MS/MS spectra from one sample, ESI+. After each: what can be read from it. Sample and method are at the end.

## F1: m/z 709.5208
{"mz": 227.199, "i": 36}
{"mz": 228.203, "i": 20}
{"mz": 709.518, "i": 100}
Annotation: No confident match or formula. Retention 751 s.

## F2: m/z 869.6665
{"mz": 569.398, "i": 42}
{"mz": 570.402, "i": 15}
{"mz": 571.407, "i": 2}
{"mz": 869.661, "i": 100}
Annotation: No annotation. Retention 768 s.

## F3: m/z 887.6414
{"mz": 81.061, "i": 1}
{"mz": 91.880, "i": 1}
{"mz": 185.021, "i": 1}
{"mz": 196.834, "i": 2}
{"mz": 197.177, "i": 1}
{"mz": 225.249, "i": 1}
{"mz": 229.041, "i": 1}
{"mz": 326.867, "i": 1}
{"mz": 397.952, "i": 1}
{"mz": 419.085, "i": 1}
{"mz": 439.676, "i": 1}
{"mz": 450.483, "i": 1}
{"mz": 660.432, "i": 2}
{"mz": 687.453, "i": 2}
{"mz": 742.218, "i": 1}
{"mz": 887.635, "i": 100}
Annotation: Unassigned. Retention 774 s.

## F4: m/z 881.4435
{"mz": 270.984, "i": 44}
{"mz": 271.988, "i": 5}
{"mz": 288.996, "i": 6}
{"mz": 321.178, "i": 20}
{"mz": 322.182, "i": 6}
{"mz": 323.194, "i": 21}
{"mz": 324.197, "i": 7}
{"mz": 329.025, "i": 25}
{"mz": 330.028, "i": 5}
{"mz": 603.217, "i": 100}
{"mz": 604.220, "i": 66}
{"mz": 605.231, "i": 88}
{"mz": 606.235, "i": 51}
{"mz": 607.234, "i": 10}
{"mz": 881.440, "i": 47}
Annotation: Unknown. Retention 792 s.

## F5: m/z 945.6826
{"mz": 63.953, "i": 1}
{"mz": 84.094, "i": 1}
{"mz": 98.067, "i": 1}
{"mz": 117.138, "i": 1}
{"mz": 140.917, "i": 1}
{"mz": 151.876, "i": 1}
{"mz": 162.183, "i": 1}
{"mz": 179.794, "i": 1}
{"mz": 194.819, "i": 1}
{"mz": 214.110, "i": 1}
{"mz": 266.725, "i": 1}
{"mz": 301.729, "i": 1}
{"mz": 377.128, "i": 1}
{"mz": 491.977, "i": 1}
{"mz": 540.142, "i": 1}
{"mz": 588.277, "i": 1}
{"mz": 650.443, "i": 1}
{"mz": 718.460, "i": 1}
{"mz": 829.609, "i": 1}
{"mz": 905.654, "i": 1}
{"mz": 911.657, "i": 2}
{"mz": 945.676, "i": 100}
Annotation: Not annotated. Retention 799 s.

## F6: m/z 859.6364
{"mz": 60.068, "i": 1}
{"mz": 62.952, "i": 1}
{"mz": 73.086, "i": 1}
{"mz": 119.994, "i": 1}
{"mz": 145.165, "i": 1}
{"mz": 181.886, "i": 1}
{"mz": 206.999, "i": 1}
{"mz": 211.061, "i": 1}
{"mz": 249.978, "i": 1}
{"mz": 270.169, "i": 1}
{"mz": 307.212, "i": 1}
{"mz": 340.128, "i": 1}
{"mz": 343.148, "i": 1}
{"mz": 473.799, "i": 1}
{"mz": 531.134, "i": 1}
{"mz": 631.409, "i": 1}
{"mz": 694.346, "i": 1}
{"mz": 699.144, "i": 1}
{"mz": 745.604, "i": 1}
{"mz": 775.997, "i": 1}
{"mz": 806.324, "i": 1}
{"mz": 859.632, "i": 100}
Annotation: No annotation. Retention 810 s.

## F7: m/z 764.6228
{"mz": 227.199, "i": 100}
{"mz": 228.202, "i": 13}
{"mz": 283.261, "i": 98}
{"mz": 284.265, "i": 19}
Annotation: Unassigned. Retention 824 s.

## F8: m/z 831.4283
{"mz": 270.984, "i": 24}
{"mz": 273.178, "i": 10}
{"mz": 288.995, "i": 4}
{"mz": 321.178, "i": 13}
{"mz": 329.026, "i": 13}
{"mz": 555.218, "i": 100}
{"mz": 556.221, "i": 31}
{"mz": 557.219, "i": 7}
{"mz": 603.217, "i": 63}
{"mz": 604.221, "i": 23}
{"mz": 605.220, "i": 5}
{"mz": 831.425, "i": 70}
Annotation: No annotation. Retention 828 s.

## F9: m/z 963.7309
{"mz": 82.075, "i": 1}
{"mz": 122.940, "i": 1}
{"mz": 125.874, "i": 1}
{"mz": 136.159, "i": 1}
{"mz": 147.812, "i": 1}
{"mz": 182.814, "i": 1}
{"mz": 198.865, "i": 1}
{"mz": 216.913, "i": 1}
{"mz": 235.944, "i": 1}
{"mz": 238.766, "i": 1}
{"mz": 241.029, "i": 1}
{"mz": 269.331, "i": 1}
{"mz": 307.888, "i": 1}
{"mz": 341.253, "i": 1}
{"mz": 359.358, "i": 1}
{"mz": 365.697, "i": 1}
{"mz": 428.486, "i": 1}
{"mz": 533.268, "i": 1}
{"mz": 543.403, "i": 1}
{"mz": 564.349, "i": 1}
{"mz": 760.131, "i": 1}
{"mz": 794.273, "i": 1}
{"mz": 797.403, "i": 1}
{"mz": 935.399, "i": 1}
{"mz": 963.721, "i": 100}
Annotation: No annotation. Retention 834 s.

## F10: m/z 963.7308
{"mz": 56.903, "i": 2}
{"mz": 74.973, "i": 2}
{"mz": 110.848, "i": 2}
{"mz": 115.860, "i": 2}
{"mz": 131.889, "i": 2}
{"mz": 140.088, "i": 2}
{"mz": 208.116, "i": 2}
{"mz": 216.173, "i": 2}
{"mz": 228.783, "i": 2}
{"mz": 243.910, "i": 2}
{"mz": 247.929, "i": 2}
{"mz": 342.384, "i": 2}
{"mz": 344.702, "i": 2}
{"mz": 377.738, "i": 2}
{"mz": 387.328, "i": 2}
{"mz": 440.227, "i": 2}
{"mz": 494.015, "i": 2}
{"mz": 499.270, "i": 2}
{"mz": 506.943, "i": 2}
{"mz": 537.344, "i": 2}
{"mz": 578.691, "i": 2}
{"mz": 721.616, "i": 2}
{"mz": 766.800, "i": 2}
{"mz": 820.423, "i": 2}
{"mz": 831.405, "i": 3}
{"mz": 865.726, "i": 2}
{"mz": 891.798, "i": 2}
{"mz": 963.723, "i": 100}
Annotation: Unassigned. Retention 836 s.

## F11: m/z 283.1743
{"mz": 89.059, "i": 100} <C4H9O2+ (*CCOCCO)>
{"mz": 130.085, "i": 6}
{"mz": 133.085, "i": 77} <C6H13O3+ (*CCOCCOCCO)>
{"mz": 177.111, "i": 12} <C8H17O4+ (*CCOCCOCCOCCO)>
{"mz": 195.121, "i": 4} <C8H19O5+ (*OCCOCCOCCOCCO)>
{"mz": 239.147, "i": 3} <C10H23O6+ (C2H4O lost)>
{"mz": 241.856, "i": 3}
Annotation: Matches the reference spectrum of Hexaethylene glycol. Formula C12H26O7, ion [M+H]+, structure O(CCOCCOCCO)CCOCCOCCO. Belongs to Organic oxygen compounds > Organooxygen compounds. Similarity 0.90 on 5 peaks. Retention 849 s.

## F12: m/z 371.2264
{"mz": 87.043, "i": 3}
{"mz": 89.059, "i": 100} <C4H9O2+>
{"mz": 130.085, "i": 7}
{"mz": 133.085, "i": 79} <C6H13O3+>
{"mz": 177.111, "i": 16} <C8H17O4+>
{"mz": 180.908, "i": 3}
Annotation: [M+H]+ of C16H34O9: Octaethylene glycol, OCCOCCOCCOCCOCCOCCOCCOCCO, or an isomer much like it. Likely class: Organooxygen compounds. Retention 869 s.
Structure candidates for C16H34O9 [M+H]+, most likely first: Octaethylene glycol, OCCOCCOCCOCCOCCOCCOCCOCCO 0.46 | not listed 0.54

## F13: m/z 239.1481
{"mz": 89.059, "i": 100} <C4H9O2+>
{"mz": 107.069, "i": 4}
{"mz": 130.086, "i": 6}
{"mz": 133.085, "i": 68} <C6H13O3+>
{"mz": 151.095, "i": 6} <C6H15O4+ (C4H8O2 lost)>
{"mz": 177.111, "i": 8} <C8H17O4+ (C2H6O2 lost)>
{"mz": 179.105, "i": 4}
{"mz": 195.121, "i": 4} <C8H19O5+ (C2H4O lost)>
{"mz": 200.918, "i": 5}
{"mz": 218.929, "i": 7}
{"mz": 221.115, "i": 7}
{"mz": 223.932, "i": 3}
{"mz": 228.912, "i": 4}
{"mz": 233.892, "i": 5}
{"mz": 239.145, "i": 17} <C10H23O6+ (precursor)>
Annotation: Composition C10H23O6+; not identified further. Likely class: Organooxygen compounds. Possibly formed in the source. Retention 872 s.

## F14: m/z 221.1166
{"mz": 60.064, "i": 2}
{"mz": 110.981, "i": 1}
{"mz": 131.085, "i": 2} <C10H11+ (C3H6O3 lost)>
{"mz": 133.101, "i": 3} <C10H13+ (C3H4O3 lost)>
{"mz": 137.059, "i": 4} <C8H9O2+ (C5H8O lost)>
{"mz": 147.080, "i": 2} <C10H11O+ (C3H6O2 lost)>
{"mz": 147.116, "i": 4} <C11H15+ (C2H2O3 lost)>
{"mz": 149.096, "i": 2} <C10H13O+ (C3H4O2 lost)>
{"mz": 151.074, "i": 2} <C9H11O2+ (C4H6O lost)>
{"mz": 151.113, "i": 2}
{"mz": 161.059, "i": 5} <C10H9O2+ (C3H8O lost)>
{"mz": 161.095, "i": 10} <C11H13O+ (C2H4O2 lost)>
{"mz": 161.132, "i": 3}
{"mz": 163.075, "i": 3}
{"mz": 164.818, "i": 2}
{"mz": 165.054, "i": 27} <C9H9O3+ (C4H8 lost)>
{"mz": 165.090, "i": 2} <C10H13O2+ (C3H4O lost)>
{"mz": 175.075, "i": 3}
{"mz": 175.111, "i": 9} <C12H15O+ (CH2O2 lost)>
{"mz": 175.147, "i": 2}
{"mz": 177.126, "i": 2} <C12H17O+ (CO2 lost)>
{"mz": 179.105, "i": 24} <C11H15O2+ (C2H2O lost)>
{"mz": 193.085, "i": 4} <C11H13O3+ (C2H4 lost)>
{"mz": 193.121, "i": 5} <C12H17O2+ (CO lost)>
{"mz": 203.069, "i": 5}
{"mz": 203.105, "i": 12} <C13H15O2+ (H2O lost)>
{"mz": 203.144, "i": 3}
{"mz": 221.115, "i": 100} <C13H17O3+ (precursor)>
Annotation: Composition C13H17O3+; not identified further. Retention 891 s.

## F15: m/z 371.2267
{"mz": 87.043, "i": 4} <C4H7O2+>
{"mz": 89.059, "i": 100} <C4H9O2+>
{"mz": 107.069, "i": 4} <C4H11O3+>
{"mz": 130.085, "i": 8}
{"mz": 133.085, "i": 91} <C6H13O3+>
{"mz": 177.111, "i": 14} <C8H17O4+>
Annotation: [M+H]+ of C16H34O9: Octaethylene glycol, OCCOCCOCCOCCOCCOCCOCCOCCO, or an isomer much like it. Likely class: Organooxygen compounds. Retention 892 s.
Structure candidates for C16H34O9 [M+H]+, most likely first: Octaethylene glycol, OCCOCCOCCOCCOCCOCCOCCOCCO 0.46 | not listed 0.54

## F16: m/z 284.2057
{"mz": 50.068, "i": 5}
{"mz": 71.030, "i": 6}
{"mz": 79.915, "i": 5}
{"mz": 89.059, "i": 60} <C4H9O2+>
{"mz": 90.062, "i": 6}
{"mz": 91.083, "i": 5}
{"mz": 115.038, "i": 5} <C5H7O3+>
{"mz": 117.043, "i": 5}
{"mz": 133.085, "i": 83} <C6H13O3+>
{"mz": 149.937, "i": 6}
{"mz": 151.095, "i": 8} <C6H15O4+>
{"mz": 177.110, "i": 19}
{"mz": 195.121, "i": 6} <C8H19O5+ (C4H11NO lost)>
{"mz": 210.004, "i": 5}
{"mz": 211.096, "i": 6}
{"mz": 213.810, "i": 5}
{"mz": 238.275, "i": 5}
{"mz": 239.147, "i": 100} <C10H23O6+ (C2H7N lost)>
Annotation: C12H30NO6+; most likely C12H26O6 as [M+NH4]+. No structure assigned. Likely class: Organooxygen compounds. Retention 897 s.
Structure candidates for C12H26O6 [M+NH4]+, most likely first: 3,6,9,12,15-Pentaoxaheptadecan-1-ol, CCOCCOCCOCCOCCOCCO 0.33 | not listed 0.67

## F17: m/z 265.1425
{"mz": 51.077, "i": 12}
{"mz": 59.015, "i": 14}
{"mz": 63.938, "i": 12}
{"mz": 66.090, "i": 13}
{"mz": 73.967, "i": 13}
{"mz": 106.981, "i": 14}
{"mz": 135.044, "i": 15}
{"mz": 163.075, "i": 24} <C10H11O2+>
{"mz": 177.090, "i": 26} <C11H13O2+ (C4H8O2 lost)>
{"mz": 191.107, "i": 25}
{"mz": 201.126, "i": 17} <C14H17O+ (CH2O2 + H2O lost)>
{"mz": 205.087, "i": 37}
{"mz": 205.122, "i": 29}
{"mz": 207.999, "i": 14}
{"mz": 209.116, "i": 87} <C12H17O3+ (C3H4O lost)>
{"mz": 209.816, "i": 13}
{"mz": 219.101, "i": 25} <C13H15O3+ (C2H6O lost)>
{"mz": 219.137, "i": 53} <C14H19O2+ (CH2O2 lost)>
{"mz": 223.096, "i": 16} <C12H15O4+ (C3H6 lost)>
{"mz": 233.079, "i": 16}
{"mz": 233.116, "i": 14} <C14H17O3+ (CH4O lost)>
{"mz": 247.132, "i": 72} <C15H19O3+ (H2O lost)>
{"mz": 247.168, "i": 23}
{"mz": 265.144, "i": 100} <C15H21O4+ (precursor)>
Annotation: C15H21O4+; most likely C15H20O4 as [M+H]+. No structure assigned. Retention 908 s.

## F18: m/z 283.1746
{"mz": 89.059, "i": 100} <C4H9O2+>
{"mz": 130.085, "i": 6}
{"mz": 133.085, "i": 85} <C6H13O3+>
{"mz": 145.064, "i": 4} <C10H9O+>
{"mz": 177.111, "i": 19} <C8H17O4+>
{"mz": 180.136, "i": 3}
{"mz": 240.249, "i": 3}
{"mz": 241.122, "i": 4}
Annotation: Composition C12H27O7+; not identified further. Likely class: Organooxygen compounds. Possibly formed in the source. Retention 922 s.

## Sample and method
Source given for the study: environmental samples
Instrument: LTQ Orbitrap Elite
This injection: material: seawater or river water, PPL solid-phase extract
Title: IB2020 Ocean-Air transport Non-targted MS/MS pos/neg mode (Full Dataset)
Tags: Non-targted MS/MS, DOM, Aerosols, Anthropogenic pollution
